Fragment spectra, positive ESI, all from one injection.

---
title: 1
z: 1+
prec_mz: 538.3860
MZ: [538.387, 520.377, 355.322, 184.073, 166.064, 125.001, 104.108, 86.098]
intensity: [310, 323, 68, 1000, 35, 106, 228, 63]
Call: Lipid: LPC 19:0 (C27H56NO7P, [M+H]+). tR 543 s.
Annotated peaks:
- 86.098 = C5H12N+
- 104.108 = C5H14NO+
- 125.001 = C2H6O4P+
- 184.073 = C5H15NO4P+
- 355.322 = C22H43O3+
- 520.377 = C27H55NO6P+
- 538.387 = precursor

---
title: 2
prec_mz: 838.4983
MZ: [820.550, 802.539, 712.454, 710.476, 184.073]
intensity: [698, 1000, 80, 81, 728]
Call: No confident match or formula. tR 547 s.

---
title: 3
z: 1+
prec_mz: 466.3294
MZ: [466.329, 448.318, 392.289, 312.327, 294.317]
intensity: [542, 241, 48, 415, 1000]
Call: Ion C23H49NO6P+, likely [M+H]+ of C23H48NO6P; structure open. Likely class: Glycerophospholipids. Confidence 0.98. tR 547 s.
Annotated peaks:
- 294.317 = C20H40N+
- 312.327 = C20H42NO+
- 448.318 = C23H47NO5P+
- 466.329 = precursor

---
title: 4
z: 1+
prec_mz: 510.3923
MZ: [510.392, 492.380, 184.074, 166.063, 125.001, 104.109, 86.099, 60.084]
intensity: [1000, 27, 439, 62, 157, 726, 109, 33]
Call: [M+H]+ of LPC O-18:0, C26H56NO6P; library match, given at the level the spectrum supports. tR 549 s.
Annotated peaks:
- 104.109 = C5H14NO+
- 125.001 = C2H6O4P+
- 166.063 = C5H13NO3P+
- 184.074 = C5H15NO4P+
- 510.392 = precursor

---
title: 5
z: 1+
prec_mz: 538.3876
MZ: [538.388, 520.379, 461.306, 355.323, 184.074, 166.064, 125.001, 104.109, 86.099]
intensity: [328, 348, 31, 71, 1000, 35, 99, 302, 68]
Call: Fragments are those of a lysophosphatidylcholine. Mass fits LPC 19:0, C27H56NO7P, as [M+H]+. tR 549 s.
Annotated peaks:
- 104.109 = C5H14NO+
- 125.001 = C2H6O4P+
- 184.074 = C5H15NO4P+
- 355.323 = C22H43O3+
- 520.379 = C27H55NO6P+
- 538.388 = precursor

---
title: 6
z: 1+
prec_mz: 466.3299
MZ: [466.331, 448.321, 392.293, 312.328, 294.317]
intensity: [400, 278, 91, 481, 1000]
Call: Ion C23H49NO6P+, likely [M+H]+ of C23H48NO6P; structure open. Likely class: Glycerophospholipids. Confidence 0.98. tR 550 s.
Annotated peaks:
- 294.317 = C20H40N+
- 312.328 = C20H42NO+
- 392.293 = C20H43NO4P+
- 448.321 = C23H47NO5P+
- 466.331 = precursor

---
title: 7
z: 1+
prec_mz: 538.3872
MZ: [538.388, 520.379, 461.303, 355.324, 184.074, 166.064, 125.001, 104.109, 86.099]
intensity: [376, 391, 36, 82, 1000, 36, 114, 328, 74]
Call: Fragments are those of a lysophosphatidylcholine. Mass fits LPC 19:0, C27H56NO7P, as [M+H]+. Branching and the place of the chain on the backbone are not determined. tR 550 s.
Annotated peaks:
- 104.109 = C5H14NO+
- 125.001 = C2H6O4P+
- 184.074 = C5H15NO4P+
- 355.324 = C22H43O3+
- 520.379 = C27H55NO6P+
- 538.388 = precursor

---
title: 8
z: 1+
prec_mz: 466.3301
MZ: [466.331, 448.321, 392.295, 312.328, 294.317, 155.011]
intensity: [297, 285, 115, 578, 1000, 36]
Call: The ion is C23H49NO6P+. Likely class: Glycerophospholipids. Confidence 1.00. tR 551 s.
Annotated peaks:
- 294.317 = C20H40N+
- 312.328 = C20H42NO+
- 392.295 = C20H43NO4P+
- 448.321 = C23H47NO5P+
- 466.331 = precursor

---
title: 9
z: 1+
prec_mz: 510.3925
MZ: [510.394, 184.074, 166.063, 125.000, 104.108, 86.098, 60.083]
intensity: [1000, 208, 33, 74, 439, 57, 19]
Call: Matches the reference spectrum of LPC O-18:0: C26H56NO6P, ion [M+H]+. The spectrum gives chain length, not branching or attachment site. tR 551 s.
Annotated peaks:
- 86.098 = C5H12N+
- 104.108 = C5H14NO+
- 125.000 = C2H6O4P+
- 166.063 = C5H13NO3P+
- 184.074 = C5H15NO4P+
- 510.394 = precursor

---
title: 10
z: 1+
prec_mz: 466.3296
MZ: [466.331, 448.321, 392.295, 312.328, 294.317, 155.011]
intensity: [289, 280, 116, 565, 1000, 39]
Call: The ion is C23H49NO6P+. Confidence 1.00. tR 552 s.
Annotated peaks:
- 294.317 = C20H40N+
- 312.328 = C20H42NO+
- 392.295 = C20H43NO4P+
- 448.321 = C23H47NO5P+
- 466.331 = precursor

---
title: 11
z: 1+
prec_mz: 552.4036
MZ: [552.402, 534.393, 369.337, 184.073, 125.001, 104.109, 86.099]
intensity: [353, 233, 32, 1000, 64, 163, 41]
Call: Level 3: LPC 20:0 | C28H58NO7P | [M+H]+. Branching and the place of the chain on the backbone are not determined. tR 559 s.
Annotated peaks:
- 104.109 = C5H14NO+
- 125.001 = C2H6O4P+
- 184.073 = C5H15NO4P+
- 534.393 = C28H57NO6P+
- 552.402 = precursor

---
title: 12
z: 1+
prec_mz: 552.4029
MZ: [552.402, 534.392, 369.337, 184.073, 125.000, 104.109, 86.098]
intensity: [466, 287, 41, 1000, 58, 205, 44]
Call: Lipid: LPC 20:0 (C28H58NO7P, [M+H]+). tR 561 s.
Annotated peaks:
- 104.109 = C5H14NO+
- 125.000 = C2H6O4P+
- 184.073 = C5H15NO4P+
- 369.337 = C23H45O3+
- 534.392 = C28H57NO6P+
- 552.402 = precursor

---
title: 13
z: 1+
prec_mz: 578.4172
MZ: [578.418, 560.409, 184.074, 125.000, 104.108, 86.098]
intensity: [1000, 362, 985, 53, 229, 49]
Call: [M+H]+ of LPC 22:1, C30H60NO7P (rule-based lipid annotation). tR 563 s.
Annotated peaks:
- 86.098 = C5H12N+
- 104.108 = C5H14NO+
- 125.000 = C2H6O4P+
- 184.074 = C5H15NO4P+
- 560.409 = C30H59NO6P+
- 578.418 = precursor

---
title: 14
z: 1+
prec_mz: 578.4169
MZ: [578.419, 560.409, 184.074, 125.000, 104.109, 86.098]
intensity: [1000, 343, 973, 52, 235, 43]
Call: lysophosphatidylcholine; LPC 22:1; C30H60NO7P; [M+H]+. tR 564 s.
Annotated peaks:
- 86.098 = C5H12N+
- 104.109 = C5H14NO+
- 125.000 = C2H6O4P+
- 184.074 = C5H15NO4P+
- 560.409 = C30H59NO6P+
- 578.419 = precursor

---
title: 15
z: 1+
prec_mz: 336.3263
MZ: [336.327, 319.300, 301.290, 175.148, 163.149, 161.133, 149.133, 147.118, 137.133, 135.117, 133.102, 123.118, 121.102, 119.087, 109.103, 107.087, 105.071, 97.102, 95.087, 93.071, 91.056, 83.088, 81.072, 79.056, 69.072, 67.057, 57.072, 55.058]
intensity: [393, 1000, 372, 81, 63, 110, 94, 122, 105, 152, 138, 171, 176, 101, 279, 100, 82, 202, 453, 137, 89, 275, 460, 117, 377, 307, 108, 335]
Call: The ion is C22H42NO+. Confidence 1.00. tR 565 s.
Annotated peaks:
- 79.056 = C6H7+
- 91.056 = C7H7+
- 93.071 = C7H9+
- 95.087 = C7H11+
- 97.102 = C7H13+
- 105.071 = C8H9+
- 107.087 = C8H11+
- 109.103 = C8H13+
- 119.087 = C9H11+
- 121.102 = C9H13+
- 123.118 = C9H15+
- 133.102 = C10H13+
- 135.117 = C10H15+
- 137.133 = C10H17+
- 147.118 = C11H15+
- 149.133 = C11H17+
- 161.133 = C12H17+
- 163.149 = C12H19+
- 175.148 = C13H19+
- 301.290 = C22H37+
- 319.300 = C22H39O+
- 336.327 = precursor

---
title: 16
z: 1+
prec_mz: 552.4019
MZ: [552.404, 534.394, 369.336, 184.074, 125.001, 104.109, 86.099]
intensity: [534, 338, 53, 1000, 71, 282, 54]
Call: LPC 20:0, C28H58NO7P, [M+H]+; lysophosphatidylcholine by its class-specific fragments. The spectrum gives chain length, not branching or attachment site. tR 566 s.
Annotated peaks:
- 104.109 = C5H14NO+
- 125.001 = C2H6O4P+
- 184.074 = C5H15NO4P+
- 369.336 = C23H45O3+
- 534.394 = C28H57NO6P+
- 552.404 = precursor

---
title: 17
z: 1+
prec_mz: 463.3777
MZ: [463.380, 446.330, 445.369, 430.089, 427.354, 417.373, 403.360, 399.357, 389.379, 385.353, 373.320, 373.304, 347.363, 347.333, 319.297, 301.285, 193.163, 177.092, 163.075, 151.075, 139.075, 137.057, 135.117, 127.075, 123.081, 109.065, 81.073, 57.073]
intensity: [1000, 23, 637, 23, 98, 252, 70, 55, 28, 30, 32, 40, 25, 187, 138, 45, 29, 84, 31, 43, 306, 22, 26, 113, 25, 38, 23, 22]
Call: Best ion formula, uncertain: C29H51O4+. Confidence 0.58. tR 573 s.
Ranked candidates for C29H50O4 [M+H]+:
- 0.23 Alpha-Tocospiro A, CC(=O)C1(O)C(C)=C(C)C(=O)C12CCC(C)(CCCC(C)CCCC(C)CCCC(C)C)O2
- 0.07 CC(=O)C12OC(C)(CCCC(C)CCCC(C)CCCC(C)C)CCC1(O)C(=O)C(C)=C2C
- 0.05 CC1=C(C)C(=O)C2(C)OC(C)(CCCC(C)CCCC(C)CCCC(C)C)CCC2(O)C1=O
- 0.05 CC1=C(C)C(=O)C2(CCC(C)(O)CCCC(C)CCCC(C)CCCC(C)C)OC2(C)C1=O
- 0.05 CC1=C(C)C(=O)C2(CCC(C)(CCCC(C)CCCC(C)CCCC(C)C)O2)C(C)(O)C1=O
- 0.55 other
Annotated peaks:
- 109.065 = C7H9O+
- 127.075 = C7H11O2+
- 135.117 = C10H15+
- 139.075 = C8H11O2+
- 151.075 = C9H11O2+
- 163.075 = C10H11O2+
- 177.092 = C11H13O2+
- 347.333 = C24H43O+
- 389.379 = C27H49O+
- 403.360 = C27H47O2+
- 417.373 = C28H49O2+
- 445.369 = C29H49O3+
- 463.380 = precursor

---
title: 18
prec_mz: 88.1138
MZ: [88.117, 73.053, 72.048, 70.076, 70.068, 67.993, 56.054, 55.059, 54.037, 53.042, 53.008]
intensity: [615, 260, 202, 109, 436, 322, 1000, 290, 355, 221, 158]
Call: Not annotated. tR 574 s.

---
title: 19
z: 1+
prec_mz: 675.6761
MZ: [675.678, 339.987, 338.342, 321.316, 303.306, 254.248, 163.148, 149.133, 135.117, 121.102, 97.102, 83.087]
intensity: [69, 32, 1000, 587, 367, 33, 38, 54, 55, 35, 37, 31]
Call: The ion is C44H87N2O2+. Confidence 0.98. tR 588 s.
Annotated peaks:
- 135.117 = C10H15+
- 149.133 = C11H17+
- 303.306 = C22H39+
- 321.316 = C22H41O+
- 338.342 = C22H44NO+
- 675.678 = precursor

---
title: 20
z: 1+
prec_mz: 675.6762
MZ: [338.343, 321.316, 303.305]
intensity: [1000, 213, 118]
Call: The ion is C44H87N2O2+. Confidence 0.98. tR 591 s.
Annotated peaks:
- 303.305 = C22H39+
- 321.316 = C22H41O+
- 338.343 = C22H44NO+

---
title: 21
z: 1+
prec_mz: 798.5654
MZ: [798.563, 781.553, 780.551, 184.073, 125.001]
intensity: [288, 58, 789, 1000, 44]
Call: Lipid PC 36:4;O (C44H80NO9P, [M+H]+); chains and positions are not fixed. Confidence 0.93. tR 598 s.
Annotated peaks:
- 125.001 = C2H6O4P+
- 184.073 = C5H15NO4P+
- 780.551 = C44H79NO8P+
- 798.563 = precursor

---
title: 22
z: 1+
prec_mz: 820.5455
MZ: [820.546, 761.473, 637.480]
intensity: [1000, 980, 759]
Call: Ion C44H80NNaO9P+, likely [M+Na]+ of C44H80NO9P; structure open. Confidence 0.93. tR 598 s.
Annotated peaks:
- 761.473 = C41H71NaO9P+
- 820.546 = precursor

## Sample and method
Organism or sample type: Homo sapiens
Mass spectrometer: Q-Tof Premier
Study design: Serum metabolomics of human samples analysed by LC-MS on a Q-Tof Premier.
This injection: material: serum; method: Q-Tof Premier
Project: serum metabolomics
